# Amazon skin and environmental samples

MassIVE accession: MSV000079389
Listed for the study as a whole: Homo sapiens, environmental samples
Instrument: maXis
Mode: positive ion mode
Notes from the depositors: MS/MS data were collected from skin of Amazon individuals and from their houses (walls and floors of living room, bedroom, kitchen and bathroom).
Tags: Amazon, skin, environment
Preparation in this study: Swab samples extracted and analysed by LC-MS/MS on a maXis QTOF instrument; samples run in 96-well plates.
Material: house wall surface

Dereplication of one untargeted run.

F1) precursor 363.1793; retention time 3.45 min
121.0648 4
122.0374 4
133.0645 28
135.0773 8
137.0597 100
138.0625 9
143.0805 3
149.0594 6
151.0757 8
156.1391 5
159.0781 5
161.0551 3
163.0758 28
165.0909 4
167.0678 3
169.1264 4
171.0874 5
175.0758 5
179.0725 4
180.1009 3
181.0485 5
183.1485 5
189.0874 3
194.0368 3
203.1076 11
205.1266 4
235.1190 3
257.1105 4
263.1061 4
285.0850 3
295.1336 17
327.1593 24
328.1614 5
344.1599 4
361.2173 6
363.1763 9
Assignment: The ion is C20H27O6+. Class: Dibenzylbutane lignans.
Peak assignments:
- 363.1763 = C20H27O6+ (precursor)
- 327.1593 = C20H23O4+
- 295.1336 = C19H19O3+
- 203.1076 = C13H15O2+
- 181.0485 = C9H9O4+
- 175.0758 = C11H11O2+
- 165.0909 = C10H13O2+
- 163.0758 = C10H11O2+
- 151.0757 = C9H11O2+
- 149.0594 = C9H9O2+
- 137.0597 = C8H9O2+
- 133.0645 = C9H9O+

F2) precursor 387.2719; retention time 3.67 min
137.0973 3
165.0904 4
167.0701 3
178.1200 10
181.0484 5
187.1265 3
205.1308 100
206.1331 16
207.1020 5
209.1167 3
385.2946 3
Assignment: The ion is C20H36N4NaO2+.
Peak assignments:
- 205.1308 = C10H18N2NaO+
- 178.1200 = C9H17NNaO+

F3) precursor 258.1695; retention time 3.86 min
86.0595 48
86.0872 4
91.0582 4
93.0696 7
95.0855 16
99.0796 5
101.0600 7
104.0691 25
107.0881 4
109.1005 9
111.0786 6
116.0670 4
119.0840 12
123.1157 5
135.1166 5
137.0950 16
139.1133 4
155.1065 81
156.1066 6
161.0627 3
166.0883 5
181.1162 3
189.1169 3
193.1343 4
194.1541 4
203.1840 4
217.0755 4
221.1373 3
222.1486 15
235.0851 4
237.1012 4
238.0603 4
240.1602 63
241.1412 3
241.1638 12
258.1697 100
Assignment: C13H24NO4+; most likely C13H23NO4 as [M+H]+. No structure assigned.
Peak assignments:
- 258.1697 = C13H24NO4+ (precursor)
- 240.1602 = C13H22NO3+
- 222.1486 = C13H20NO2+
- 194.1541 = C12H20NO+
- 155.1065 = C9H15O2+
- 137.0950 = C9H13O+
- 135.1166 = C10H15+
- 109.1005 = C8H13+
- 101.0600 = C5H9O2+
- 99.0796 = C6H11O+
- 95.0855 = C7H11+
- 93.0696 = C7H9+
- 86.0595 = C4H8NO+

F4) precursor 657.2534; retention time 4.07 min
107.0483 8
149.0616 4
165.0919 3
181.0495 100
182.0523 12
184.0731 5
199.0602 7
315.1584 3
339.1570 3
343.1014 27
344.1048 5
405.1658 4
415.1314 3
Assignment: C34H41O13+; most likely C34H40O13 as [M+H]+. No structure assigned.
Peak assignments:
- 343.1014 = C15H19O9+
- 199.0602 = C9H11O5+
- 181.0495 = C9H9O4+
- 107.0483 = C7H7O+
Chance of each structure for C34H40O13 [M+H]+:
- 12% COc1cc(C(=O)OCC2OC(OC(CCc3ccc(O)cc3)CC(=O)CCc3ccc(O)cc3)C(O)C(O)C2O)cc(OC)c1O (in silico)
- 88% not listed

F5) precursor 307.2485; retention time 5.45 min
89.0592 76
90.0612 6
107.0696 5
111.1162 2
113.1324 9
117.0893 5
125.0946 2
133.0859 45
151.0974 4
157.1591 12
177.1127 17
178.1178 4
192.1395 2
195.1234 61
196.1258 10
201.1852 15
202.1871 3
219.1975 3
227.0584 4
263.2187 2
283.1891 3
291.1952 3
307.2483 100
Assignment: The ion is C16H35O5+. Class: Organooxygen compounds.
Peak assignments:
- 307.2483 = C16H35O5+ (precursor)
- 201.1852 = C12H25O2+
- 195.1234 = C8H19O5+
- 177.1127 = C8H17O4+
- 157.1591 = C10H21O+
- 151.0974 = C6H15O4+
- 133.0859 = C6H13O3+
- 113.1324 = C8H17+
- 107.0696 = C4H11O3+
- 89.0592 = C4H9O2+

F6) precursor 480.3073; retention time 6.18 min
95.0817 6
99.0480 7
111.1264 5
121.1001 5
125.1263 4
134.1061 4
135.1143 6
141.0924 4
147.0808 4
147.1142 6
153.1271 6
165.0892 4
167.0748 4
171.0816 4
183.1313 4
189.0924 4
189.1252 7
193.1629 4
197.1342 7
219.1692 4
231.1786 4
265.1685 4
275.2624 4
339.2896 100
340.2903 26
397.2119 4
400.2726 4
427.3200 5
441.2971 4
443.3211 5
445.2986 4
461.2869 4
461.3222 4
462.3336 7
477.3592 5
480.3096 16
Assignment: Fragments are those of a lysophosphatidylethanolamine. Mass fits LPE 18:1, C23H46NO7P, as [M+H]+. Double-bond position and branching are not determined.
Peak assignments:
- 480.3096 = C23H47NO7P+ (precursor)
- 441.2971 = C21H46O7P+
- 339.2896 = C21H39O3+
- 153.1271 = C10H17O+
